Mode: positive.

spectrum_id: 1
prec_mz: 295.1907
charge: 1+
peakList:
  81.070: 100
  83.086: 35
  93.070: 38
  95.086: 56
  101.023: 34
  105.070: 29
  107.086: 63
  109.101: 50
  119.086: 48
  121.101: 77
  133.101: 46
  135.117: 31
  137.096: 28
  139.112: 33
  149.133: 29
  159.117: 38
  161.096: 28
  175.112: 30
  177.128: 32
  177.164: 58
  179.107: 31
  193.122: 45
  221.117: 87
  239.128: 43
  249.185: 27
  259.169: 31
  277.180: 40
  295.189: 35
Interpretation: Ion formula C17H27O4+; adduct and structure open. Eluted at 548 s.
Fragment ions: 295.189 = C17H27O4+ precursor | 277.180 = C17H25O3+ loss of H2O | 259.169 = C17H23O2+ loss of 2 H2O | 249.185 = C16H25O2+ loss of CH2O2 | 239.128 = C13H19O4+ loss of C4H8 | 221.117 = C13H17O3+ loss of C4H10O | 193.122 = C12H17O2+ | 179.107 = C11H15O2+ | 177.164 = C13H21+ | 177.128 = C12H17O+ | 175.112 = C12H15O+ | 161.096 = C11H13O+ | 159.117 = C12H15+ | 149.133 = C11H17+ | 139.112 = C9H15O+ | 137.096 = C9H13O+ | 135.117 = C10H15+ | 119.086 = C9H11+ | 109.101 = C8H13+ | 107.086 = C8H11+ | 105.070 = C8H9+ | 101.023 = C4H5O3+ | 95.086 = C7H11+ | 93.070 = C7H9+ | 83.086 = C6H11+ | 81.070 = C6H9+

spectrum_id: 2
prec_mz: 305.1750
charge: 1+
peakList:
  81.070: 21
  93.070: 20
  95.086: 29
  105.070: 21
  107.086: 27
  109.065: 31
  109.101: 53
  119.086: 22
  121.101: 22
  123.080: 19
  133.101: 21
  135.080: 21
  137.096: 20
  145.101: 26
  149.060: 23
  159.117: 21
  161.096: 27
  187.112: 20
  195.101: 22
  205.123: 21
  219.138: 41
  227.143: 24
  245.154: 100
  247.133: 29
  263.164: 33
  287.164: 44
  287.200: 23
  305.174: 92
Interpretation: Ion formula C18H25O4+; adduct and structure open. Eluted at 549 s.
Fragment ions: 305.174 = C18H25O4+ precursor | 287.164 = C18H23O3+ loss of H2O | 263.164 = C16H23O3+ loss of C2H2O | 247.133 = C15H19O3+ loss of C3H6O | 245.154 = C16H21O2+ loss of C2H4O2 | 227.143 = C16H19O+ loss of C2H6O3 | 219.138 = C14H19O2+ loss of C4H6O2 | 205.123 = C13H17O2+ | 195.101 = C11H15O3+ | 187.112 = C13H15O+ | 161.096 = C11H13O+ | 159.117 = C12H15+ | 149.060 = C9H9O2+ | 145.101 = C11H13+ | 137.096 = C9H13O+ | 135.080 = C9H11O+ | 119.086 = C9H11+ | 109.101 = C8H13+ | 109.065 = C7H9O+ | 107.086 = C8H11+ | 105.070 = C8H9+ | 95.086 = C7H11+ | 93.070 = C7H9+ | 81.070 = C6H9+

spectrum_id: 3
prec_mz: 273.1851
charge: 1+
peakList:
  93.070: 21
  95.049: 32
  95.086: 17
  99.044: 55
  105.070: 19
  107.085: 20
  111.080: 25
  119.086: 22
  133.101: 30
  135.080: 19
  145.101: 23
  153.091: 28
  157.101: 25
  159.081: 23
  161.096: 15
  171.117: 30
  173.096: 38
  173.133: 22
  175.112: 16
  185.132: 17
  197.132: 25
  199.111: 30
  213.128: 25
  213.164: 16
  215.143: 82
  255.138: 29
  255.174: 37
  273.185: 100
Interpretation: Ion formula C18H25O2+; adduct and structure open. Eluted at 552 s.
Fragment ions: 273.185 = C18H25O2+ precursor | 255.174 = C18H23O+ loss of H2O | 215.143 = C15H19O+ loss of C3H6O | 213.164 = C16H21+ loss of C2H4O2 | 213.128 = C15H17O+ loss of C3H8O | 199.111 = C14H15O+ loss of C4H10O | 197.132 = C15H17+ loss of C3H8O2 | 185.132 = C14H17+ loss of C4H8O2 | 175.112 = C12H15O+ loss of C6H10O | 173.133 = C13H17+ | 173.096 = C12H13O+ | 171.117 = C13H15+ | 161.096 = C11H13O+ | 159.081 = C11H11O+ | 157.101 = C12H13+ | 153.091 = C9H13O2+ | 145.101 = C11H13+ | 135.080 = C9H11O+ | 119.086 = C9H11+ | 111.080 = C7H11O+ | 107.085 = C8H11+ | 105.070 = C8H9+ | 99.044 = C5H7O2+ | 95.086 = C7H11+ | 95.049 = C6H7O+ | 93.070 = C7H9+

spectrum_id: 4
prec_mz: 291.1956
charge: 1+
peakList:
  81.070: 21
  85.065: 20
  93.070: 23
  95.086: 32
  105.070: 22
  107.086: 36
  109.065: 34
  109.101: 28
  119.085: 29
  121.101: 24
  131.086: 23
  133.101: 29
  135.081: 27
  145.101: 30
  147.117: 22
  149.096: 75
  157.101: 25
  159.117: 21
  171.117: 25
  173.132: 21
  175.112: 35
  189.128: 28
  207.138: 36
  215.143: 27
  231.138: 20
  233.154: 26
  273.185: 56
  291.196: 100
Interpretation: Ion formula C18H27O3+; adduct and structure open. Eluted at 553 s.
Fragment ions: 291.196 = C18H27O3+ precursor | 273.185 = C18H25O2+ loss of H2O | 233.154 = C15H21O2+ loss of C3H6O | 231.138 = C15H19O2+ loss of C3H8O | 215.143 = C15H19O+ loss of C3H8O2 | 207.138 = C13H19O2+ loss of C5H8O | 189.128 = C13H17O+ | 175.112 = C12H15O+ | 173.132 = C13H17+ | 171.117 = C13H15+ | 159.117 = C12H15+ | 157.101 = C12H13+ | 149.096 = C10H13O+ | 147.117 = C11H15+ | 145.101 = C11H13+ | 135.081 = C9H11O+ | 131.086 = C10H11+ | 119.085 = C9H11+ | 109.101 = C8H13+ | 109.065 = C7H9O+ | 107.086 = C8H11+ | 105.070 = C8H9+ | 95.086 = C7H11+ | 93.070 = C7H9+ | 85.065 = C5H9O+ | 81.070 = C6H9+

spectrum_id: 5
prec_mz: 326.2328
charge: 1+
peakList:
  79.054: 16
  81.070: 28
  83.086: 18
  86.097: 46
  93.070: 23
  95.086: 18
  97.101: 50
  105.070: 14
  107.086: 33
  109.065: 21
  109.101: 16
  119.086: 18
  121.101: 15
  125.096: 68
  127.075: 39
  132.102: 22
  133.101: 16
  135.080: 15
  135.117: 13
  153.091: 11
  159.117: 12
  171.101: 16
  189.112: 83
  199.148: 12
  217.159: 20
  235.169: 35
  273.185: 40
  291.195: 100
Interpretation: Ion formula C18H32NO4+; adduct and structure open. Eluted at 554 s.
Fragment ions: 291.195 = C18H27O3+ loss of H2O + NH3 | 273.185 = C18H25O2+ loss of 2 H2O + NH3 | 235.169 = C15H23O2+ loss of C3H9NO2 | 217.159 = C15H21O+ | 199.148 = C15H19+ | 189.112 = C9H17O4+ | 171.101 = C9H15O3+ | 159.117 = C12H15+ | 153.091 = C9H13O2+ | 135.117 = C10H15+ | 135.080 = C9H11O+ | 132.102 = C6H14NO2+ | 127.075 = C7H11O2+ | 125.096 = C8H13O+ | 119.086 = C9H11+ | 109.101 = C8H13+ | 109.065 = C7H9O+ | 107.086 = C8H11+ | 105.070 = C8H9+ | 97.101 = C7H13+ | 95.086 = C7H11+ | 93.070 = C7H9+ | 86.097 = C5H12N+ | 83.086 = C6H11+ | 81.070 = C6H9+ | 79.054 = C6H7+

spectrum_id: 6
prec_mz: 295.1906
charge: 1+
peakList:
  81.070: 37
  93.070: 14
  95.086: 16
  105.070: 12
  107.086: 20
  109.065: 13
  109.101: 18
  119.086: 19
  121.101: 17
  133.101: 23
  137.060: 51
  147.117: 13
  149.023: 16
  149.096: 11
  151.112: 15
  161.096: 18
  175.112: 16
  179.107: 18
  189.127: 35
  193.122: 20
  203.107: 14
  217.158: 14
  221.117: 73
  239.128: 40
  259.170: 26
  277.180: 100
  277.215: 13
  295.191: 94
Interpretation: Ion formula C17H27O4+; adduct and structure open. Eluted at 555 s.
Fragment ions: 295.191 = C17H27O4+ precursor | 277.180 = C17H25O3+ loss of H2O | 259.170 = C17H23O2+ loss of 2 H2O | 239.128 = C13H19O4+ loss of C4H8 | 221.117 = C13H17O3+ loss of C4H10O | 217.158 = C15H21O+ loss of C2H6O3 | 193.122 = C12H17O2+ | 189.127 = C13H17O+ | 179.107 = C11H15O2+ | 175.112 = C12H15O+ | 161.096 = C11H13O+ | 151.112 = C10H15O+ | 149.096 = C10H13O+ | 149.023 = C8H5O3+ | 147.117 = C11H15+ | 137.060 = C8H9O2+ | 119.086 = C9H11+ | 109.101 = C8H13+ | 109.065 = C7H9O+ | 107.086 = C8H11+ | 105.070 = C8H9+ | 95.086 = C7H11+ | 93.070 = C7H9+ | 81.070 = C6H9+

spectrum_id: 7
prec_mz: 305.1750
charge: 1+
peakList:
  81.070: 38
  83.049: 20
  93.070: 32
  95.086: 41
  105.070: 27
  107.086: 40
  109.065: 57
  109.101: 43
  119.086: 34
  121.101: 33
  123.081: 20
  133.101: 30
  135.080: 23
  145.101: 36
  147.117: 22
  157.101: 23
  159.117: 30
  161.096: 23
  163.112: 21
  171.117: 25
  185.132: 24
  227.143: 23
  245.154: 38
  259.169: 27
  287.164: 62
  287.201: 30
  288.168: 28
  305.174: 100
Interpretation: Ion formula C18H25O4+; adduct and structure open. Eluted at 555 s.
Fragment ions: 305.174 = C18H25O4+ precursor | 287.164 = C18H23O3+ loss of H2O | 259.169 = C17H23O2+ loss of CH2O2 | 245.154 = C16H21O2+ loss of C2H4O2 | 227.143 = C16H19O+ loss of C2H6O3 | 185.132 = C14H17+ | 171.117 = C13H15+ | 163.112 = C11H15O+ | 161.096 = C11H13O+ | 159.117 = C12H15+ | 157.101 = C12H13+ | 147.117 = C11H15+ | 145.101 = C11H13+ | 135.080 = C9H11O+ | 119.086 = C9H11+ | 109.101 = C8H13+ | 109.065 = C7H9O+ | 107.086 = C8H11+ | 105.070 = C8H9+ | 95.086 = C7H11+ | 93.070 = C7H9+ | 83.049 = C5H7O+ | 81.070 = C6H9+

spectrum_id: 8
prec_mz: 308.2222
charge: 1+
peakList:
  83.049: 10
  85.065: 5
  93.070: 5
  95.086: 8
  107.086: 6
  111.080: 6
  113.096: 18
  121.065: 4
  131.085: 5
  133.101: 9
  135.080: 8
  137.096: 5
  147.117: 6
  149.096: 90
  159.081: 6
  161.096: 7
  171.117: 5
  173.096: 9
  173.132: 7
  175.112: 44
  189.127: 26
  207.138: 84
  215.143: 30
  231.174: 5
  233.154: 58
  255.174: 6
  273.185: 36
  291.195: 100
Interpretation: Ion formula C18H30NO3+; adduct and structure open. Eluted at 555 s.
Fragment ions: 291.195 = C18H27O3+ loss of NH3 | 273.185 = C18H25O2+ loss of H2O + NH3 | 255.174 = C18H23O+ loss of 2 H2O + NH3 | 233.154 = C15H21O2+ loss of C3H9NO | 231.174 = C16H23O+ loss of C2H7NO2 | 215.143 = C15H19O+ loss of C3H11NO2 | 207.138 = C13H19O2+ | 189.127 = C13H17O+ | 175.112 = C12H15O+ | 173.132 = C13H17+ | 161.096 = C11H13O+ | 159.081 = C11H11O+ | 149.096 = C10H13O+ | 147.117 = C11H15+ | 137.096 = C9H13O+ | 135.080 = C9H11O+ | 131.085 = C10H11+ | 121.065 = C8H9O+ | 113.096 = C7H13O+ | 111.080 = C7H11O+ | 107.086 = C8H11+ | 95.086 = C7H11+ | 93.070 = C7H9+ | 85.065 = C5H9O+ | 83.049 = C5H7O+

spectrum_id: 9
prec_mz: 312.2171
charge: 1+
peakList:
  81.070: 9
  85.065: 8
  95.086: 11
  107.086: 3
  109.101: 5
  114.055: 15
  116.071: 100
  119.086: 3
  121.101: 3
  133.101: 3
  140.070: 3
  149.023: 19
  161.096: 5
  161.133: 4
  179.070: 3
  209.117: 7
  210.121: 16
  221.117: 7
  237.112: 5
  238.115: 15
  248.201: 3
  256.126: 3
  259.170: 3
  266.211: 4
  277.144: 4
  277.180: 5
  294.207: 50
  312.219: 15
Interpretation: C17H30NO4+; most likely C17H29NO4 as [M+H]+. No structure assigned. Likely class: Carboxylic acids and derivatives. Eluted at 558 s.
Fragment ions: 312.219 = C17H30NO4+ precursor | 294.207 = C17H28NO3+ loss of H2O | 277.180 = C17H25O3+ loss of H2O + NH3 | 209.117 = C12H17O3+ | 161.096 = C11H13O+ | 149.023 = C8H5O3+ | 116.071 = C5H10NO2+ | 114.055 = C5H8NO2+ | 109.101 = C8H13+ | 95.086 = C7H11+ | 85.065 = C5H9O+ | 81.070 = C6H9+

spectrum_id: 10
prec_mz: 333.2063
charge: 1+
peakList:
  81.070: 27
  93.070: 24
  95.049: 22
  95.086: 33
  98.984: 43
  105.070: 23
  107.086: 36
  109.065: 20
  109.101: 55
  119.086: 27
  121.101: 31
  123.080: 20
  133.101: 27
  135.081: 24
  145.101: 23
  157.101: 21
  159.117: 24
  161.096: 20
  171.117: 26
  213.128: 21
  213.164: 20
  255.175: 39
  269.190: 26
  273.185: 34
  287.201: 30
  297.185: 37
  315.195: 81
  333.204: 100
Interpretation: Ion formula C20H29O4+; adduct and structure open. Eluted at 560 s.
Fragment ions: 333.204 = C20H29O4+ precursor | 315.195 = C20H27O3+ loss of H2O | 297.185 = C20H25O2+ loss of 2 H2O | 287.201 = C19H27O2+ loss of CH2O2 | 273.185 = C18H25O2+ loss of C2H4O2 | 269.190 = C19H25O+ loss of CH2O2 + H2O | 255.175 = C18H23O+ loss of C2H6O3 | 213.164 = C16H21+ | 213.128 = C15H17O+ | 171.117 = C13H15+ | 161.096 = C11H13O+ | 159.117 = C12H15+ | 157.101 = C12H13+ | 145.101 = C11H13+ | 135.081 = C9H11O+ | 119.086 = C9H11+ | 109.101 = C8H13+ | 109.065 = C7H9O+ | 107.086 = C8H11+ | 105.070 = C8H9+ | 95.086 = C7H11+ | 95.049 = C6H7O+ | 93.070 = C7H9+ | 81.070 = C6H9+

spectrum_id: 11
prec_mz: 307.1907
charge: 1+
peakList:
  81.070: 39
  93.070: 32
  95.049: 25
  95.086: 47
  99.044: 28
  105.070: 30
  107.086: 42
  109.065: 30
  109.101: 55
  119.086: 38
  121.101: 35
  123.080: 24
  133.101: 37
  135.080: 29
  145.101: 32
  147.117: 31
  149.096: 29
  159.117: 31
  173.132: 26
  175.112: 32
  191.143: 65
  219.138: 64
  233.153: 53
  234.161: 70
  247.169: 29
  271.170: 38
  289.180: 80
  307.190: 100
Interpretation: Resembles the [M+H]+ spectrum of 3a-hydroxy-3,5a,9-trimethyl-2H,3H,3aH,4H,5H,5aH,6H,7H,8H,9bH-naphtho[1,2-b]furan-2-one (CC1=C2C3OC(=O)C(C)C3(O)CCC2(C)CCC1, m/z 251.1642); the precursor differs by +C3H4O. (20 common, 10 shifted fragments) Ion C18H27O4+, neutral C18H26O4. The formula is firmer than the structure. Eluted at 561 s.
Fragment ions: 307.190 = C18H27O4+ precursor | 289.180 = C18H25O3+ loss of H2O | 271.170 = C18H23O2+ loss of 2 H2O | 234.161 = C15H22O2+• | 233.153 = C15H21O2+ loss of C3H6O2 | 219.138 = C14H19O2+ loss of C4H8O2 | 191.143 = C13H19O+ | 175.112 = C12H15O+ | 159.117 = C12H15+ | 149.096 = C10H13O+ | 147.117 = C11H15+ | 145.101 = C11H13+ | 135.080 = C9H11O+ | 119.086 = C9H11+ | 109.101 = C8H13+ | 109.065 = C7H9O+ | 107.086 = C8H11+ | 105.070 = C8H9+ | 95.086 = C7H11+ | 95.049 = C6H7O+ | 93.070 = C7H9+ | 81.070 = C6H9+

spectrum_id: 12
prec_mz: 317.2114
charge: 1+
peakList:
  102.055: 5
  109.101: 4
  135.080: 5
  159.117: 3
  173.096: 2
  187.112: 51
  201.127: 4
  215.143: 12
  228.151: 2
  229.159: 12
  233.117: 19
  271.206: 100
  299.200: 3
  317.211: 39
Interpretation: Ion formula C20H29O3+; adduct and structure open. Eluted at 566 s.
Fragment ions: 317.211 = C20H29O3+ precursor | 271.206 = C19H27O+ loss of CH2O2 | 233.117 = C14H17O3+ loss of C6H12 | 229.159 = C16H21O+ loss of C4H8O2 | 215.143 = C15H19O+ | 187.112 = C13H15O+ | 135.080 = C9H11O+

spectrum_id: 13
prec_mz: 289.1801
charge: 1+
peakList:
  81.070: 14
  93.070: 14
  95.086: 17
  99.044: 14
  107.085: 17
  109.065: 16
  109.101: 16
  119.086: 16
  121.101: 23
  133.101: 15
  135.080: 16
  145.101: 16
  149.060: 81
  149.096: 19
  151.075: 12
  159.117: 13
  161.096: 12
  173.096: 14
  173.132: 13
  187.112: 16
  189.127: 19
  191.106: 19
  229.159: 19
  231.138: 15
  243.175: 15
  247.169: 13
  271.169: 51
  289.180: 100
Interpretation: Ion formula C18H25O3+; adduct and structure open. Eluted at 567 s.
Fragment ions: 289.180 = C18H25O3+ precursor | 271.169 = C18H23O2+ loss of H2O | 247.169 = C16H23O2+ loss of C2H2O | 243.175 = C17H23O+ loss of CH2O2 | 231.138 = C15H19O2+ loss of C3H6O | 229.159 = C16H21O+ loss of C2H4O2 | 191.106 = C12H15O2+ loss of C6H10O | 189.127 = C13H17O+ | 187.112 = C13H15O+ | 173.132 = C13H17+ | 173.096 = C12H13O+ | 161.096 = C11H13O+ | 159.117 = C12H15+ | 151.075 = C9H11O2+ | 149.096 = C10H13O+ | 149.060 = C9H9O2+ | 145.101 = C11H13+ | 135.080 = C9H11O+ | 119.086 = C9H11+ | 109.101 = C8H13+ | 109.065 = C7H9O+ | 107.085 = C8H11+ | 99.044 = C5H7O2+ | 95.086 = C7H11+ | 93.070 = C7H9+ | 81.070 = C6H9+

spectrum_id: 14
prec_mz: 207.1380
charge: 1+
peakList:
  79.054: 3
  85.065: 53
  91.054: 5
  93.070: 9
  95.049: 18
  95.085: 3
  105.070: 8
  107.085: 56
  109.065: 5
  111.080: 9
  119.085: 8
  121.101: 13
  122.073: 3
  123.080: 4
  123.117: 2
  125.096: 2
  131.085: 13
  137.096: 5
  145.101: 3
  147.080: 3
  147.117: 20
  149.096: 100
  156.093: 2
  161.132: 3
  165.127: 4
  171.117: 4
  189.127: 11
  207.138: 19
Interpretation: Ion formula C13H19O2+; adduct and structure open. Eluted at 568 s.
Fragment ions: 207.138 = C13H19O2+ precursor | 189.127 = C13H17O+ loss of H2O | 149.096 = C10H13O+ loss of C3H6O | 147.117 = C11H15+ loss of C2H4O2 | 137.096 = C9H13O+ loss of C4H6O | 131.085 = C10H11+ loss of C3H8O2 | 119.085 = C9H11+ loss of C4H8O2 | 111.080 = C7H11O+ loss of C6H8O | 109.065 = C7H9O+ loss of C6H10O | 107.085 = C8H11+ | 105.070 = C8H9+ | 95.049 = C6H7O+ | 93.070 = C7H9+ | 91.054 = C7H7+ | 85.065 = C5H9O+

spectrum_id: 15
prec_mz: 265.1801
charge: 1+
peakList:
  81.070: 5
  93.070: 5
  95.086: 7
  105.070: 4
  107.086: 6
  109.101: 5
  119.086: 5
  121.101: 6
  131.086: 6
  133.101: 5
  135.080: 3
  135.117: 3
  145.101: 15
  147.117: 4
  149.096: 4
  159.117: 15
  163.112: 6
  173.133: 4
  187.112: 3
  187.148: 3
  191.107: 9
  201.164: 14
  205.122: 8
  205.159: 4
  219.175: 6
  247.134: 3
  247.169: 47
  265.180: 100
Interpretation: Ion formula C16H25O3+; adduct and structure open. Eluted at 570 s.
Fragment ions: 265.180 = C16H25O3+ precursor | 247.169 = C16H23O2+ loss of H2O | 219.175 = C15H23O+ loss of CH2O2 | 205.159 = C14H21O+ loss of C2H4O2 | 205.122 = C13H17O2+ loss of C3H8O | 201.164 = C15H21+ loss of CH2O2 + H2O | 191.107 = C12H15O2+ loss of C4H10O | 187.148 = C14H19+ loss of C2H6O3 | 187.112 = C13H15O+ loss of C3H10O2 | 173.133 = C13H17+ loss of C3H8O3 | 163.112 = C11H15O+ | 159.117 = C12H15+ | 149.096 = C10H13O+ | 147.117 = C11H15+ | 145.101 = C11H13+ | 135.117 = C10H15+ | 135.080 = C9H11O+ | 131.086 = C10H11+ | 119.086 = C9H11+ | 109.101 = C8H13+ | 107.086 = C8H11+ | 105.070 = C8H9+ | 95.086 = C7H11+ | 93.070 = C7H9+ | 81.070 = C6H9+

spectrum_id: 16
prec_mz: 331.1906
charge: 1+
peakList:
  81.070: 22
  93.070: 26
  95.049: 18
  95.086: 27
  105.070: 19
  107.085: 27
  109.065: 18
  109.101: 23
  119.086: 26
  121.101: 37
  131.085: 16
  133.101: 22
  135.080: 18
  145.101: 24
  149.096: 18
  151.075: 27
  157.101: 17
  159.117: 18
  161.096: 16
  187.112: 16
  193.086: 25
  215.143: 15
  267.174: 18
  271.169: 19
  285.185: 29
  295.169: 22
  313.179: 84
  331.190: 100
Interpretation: Ion formula C20H27O4+; adduct and structure open. Eluted at 570 s.
Fragment ions: 331.190 = C20H27O4+ precursor | 313.179 = C20H25O3+ loss of H2O | 295.169 = C20H23O2+ loss of 2 H2O | 285.185 = C19H25O2+ loss of CH2O2 | 271.169 = C18H23O2+ loss of C2H4O2 | 267.174 = C19H23O+ loss of CH2O2 + H2O | 215.143 = C15H19O+ | 193.086 = C11H13O3+ | 187.112 = C13H15O+ | 161.096 = C11H13O+ | 159.117 = C12H15+ | 157.101 = C12H13+ | 151.075 = C9H11O2+ | 149.096 = C10H13O+ | 145.101 = C11H13+ | 135.080 = C9H11O+ | 131.085 = C10H11+ | 119.086 = C9H11+ | 109.101 = C8H13+ | 109.065 = C7H9O+ | 107.085 = C8H11+ | 105.070 = C8H9+ | 95.086 = C7H11+ | 95.049 = C6H7O+ | 93.070 = C7H9+ | 81.070 = C6H9+

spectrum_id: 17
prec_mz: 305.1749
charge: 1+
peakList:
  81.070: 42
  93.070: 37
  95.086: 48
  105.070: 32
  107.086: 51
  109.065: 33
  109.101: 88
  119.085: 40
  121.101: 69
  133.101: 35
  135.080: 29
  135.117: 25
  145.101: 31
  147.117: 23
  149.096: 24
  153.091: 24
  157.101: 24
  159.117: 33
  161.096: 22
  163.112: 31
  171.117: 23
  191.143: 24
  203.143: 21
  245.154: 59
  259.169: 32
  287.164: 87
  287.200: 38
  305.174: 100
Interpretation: Ion formula C18H25O4+; adduct and structure open. Eluted at 571 s.
Fragment ions: 305.174 = C18H25O4+ precursor | 287.164 = C18H23O3+ loss of H2O | 259.169 = C17H23O2+ loss of CH2O2 | 245.154 = C16H21O2+ loss of C2H4O2 | 203.143 = C14H19O+ | 191.143 = C13H19O+ | 171.117 = C13H15+ | 163.112 = C11H15O+ | 161.096 = C11H13O+ | 159.117 = C12H15+ | 157.101 = C12H13+ | 153.091 = C9H13O2+ | 149.096 = C10H13O+ | 147.117 = C11H15+ | 145.101 = C11H13+ | 135.117 = C10H15+ | 135.080 = C9H11O+ | 119.085 = C9H11+ | 109.101 = C8H13+ | 109.065 = C7H9O+ | 107.086 = C8H11+ | 105.070 = C8H9+ | 95.086 = C7H11+ | 93.070 = C7H9+ | 81.070 = C6H9+

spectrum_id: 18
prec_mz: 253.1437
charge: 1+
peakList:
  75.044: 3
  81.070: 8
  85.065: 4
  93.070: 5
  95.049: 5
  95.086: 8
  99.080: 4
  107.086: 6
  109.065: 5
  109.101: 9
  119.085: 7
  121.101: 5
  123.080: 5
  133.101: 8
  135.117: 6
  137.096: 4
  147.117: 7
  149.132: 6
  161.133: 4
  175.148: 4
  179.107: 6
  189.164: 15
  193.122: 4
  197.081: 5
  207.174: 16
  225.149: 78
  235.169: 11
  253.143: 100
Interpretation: Ion formula C14H21O4+; adduct and structure open. Eluted at 572 s.
Fragment ions: 253.143 = C14H21O4+ precursor | 225.149 = C13H21O3+ loss of CO | 197.081 = C10H13O4+ loss of C4H8 | 193.122 = C12H17O2+ loss of C2H4O2 | 179.107 = C11H15O2+ loss of C3H6O2 | 175.148 = C13H19+ loss of CH2O4 | 161.133 = C12H17+ loss of C2H4O4 | 149.132 = C11H17+ | 147.117 = C11H15+ | 137.096 = C9H13O+ | 135.117 = C10H15+ | 119.085 = C9H11+ | 109.101 = C8H13+ | 109.065 = C7H9O+ | 107.086 = C8H11+ | 99.080 = C6H11O+ | 95.086 = C7H11+ | 95.049 = C6H7O+ | 93.070 = C7H9+ | 85.065 = C5H9O+ | 81.070 = C6H9+ | 75.044 = C3H7O2+

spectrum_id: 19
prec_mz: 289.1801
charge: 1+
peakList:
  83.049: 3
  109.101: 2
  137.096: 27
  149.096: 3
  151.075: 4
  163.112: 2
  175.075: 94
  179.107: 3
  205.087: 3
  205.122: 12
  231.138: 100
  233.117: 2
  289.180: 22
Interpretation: Ion formula C18H25O3+; adduct and structure open. Eluted at 573 s.
Fragment ions: 289.180 = C18H25O3+ precursor | 231.138 = C15H19O2+ loss of C3H6O | 205.122 = C13H17O2+ loss of C5H8O | 175.075 = C11H11O2+ | 137.096 = C9H13O+

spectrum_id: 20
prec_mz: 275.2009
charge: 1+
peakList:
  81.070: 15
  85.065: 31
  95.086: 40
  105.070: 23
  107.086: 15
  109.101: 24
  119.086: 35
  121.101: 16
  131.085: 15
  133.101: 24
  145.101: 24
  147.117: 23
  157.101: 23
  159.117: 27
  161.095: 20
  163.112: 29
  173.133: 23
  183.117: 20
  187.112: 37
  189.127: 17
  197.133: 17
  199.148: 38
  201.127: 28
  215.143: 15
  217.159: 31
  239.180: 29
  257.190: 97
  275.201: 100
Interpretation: Ion formula C18H27O2+; adduct and structure open. Eluted at 575 s.
Fragment ions: 275.201 = C18H27O2+ precursor | 257.190 = C18H25O+ loss of H2O | 239.180 = C18H23+ loss of 2 H2O | 217.159 = C15H21O+ loss of C3H6O | 215.143 = C15H19O+ loss of C3H8O | 201.127 = C14H17O+ loss of C4H10O | 199.148 = C15H19+ loss of C3H8O2 | 197.133 = C15H17+ loss of C3H10O2 | 189.127 = C13H17O+ loss of C5H10O | 187.112 = C13H15O+ loss of C5H12O | 173.133 = C13H17+ | 163.112 = C11H15O+ | 159.117 = C12H15+ | 157.101 = C12H13+ | 147.117 = C11H15+ | 145.101 = C11H13+ | 131.085 = C10H11+ | 119.086 = C9H11+ | 109.101 = C8H13+ | 107.086 = C8H11+ | 105.070 = C8H9+ | 95.086 = C7H11+ | 85.065 = C5H9O+ | 81.070 = C6H9+

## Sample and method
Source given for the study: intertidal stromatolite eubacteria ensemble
Mass spectrometer: Q Exactive
Preparation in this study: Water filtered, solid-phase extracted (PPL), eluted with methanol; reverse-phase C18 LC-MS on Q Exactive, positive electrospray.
Site: S6
Method: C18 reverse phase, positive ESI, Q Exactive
Material: pool water (dissolved organic matter)
Setting: stromatolite barrage pool
Study: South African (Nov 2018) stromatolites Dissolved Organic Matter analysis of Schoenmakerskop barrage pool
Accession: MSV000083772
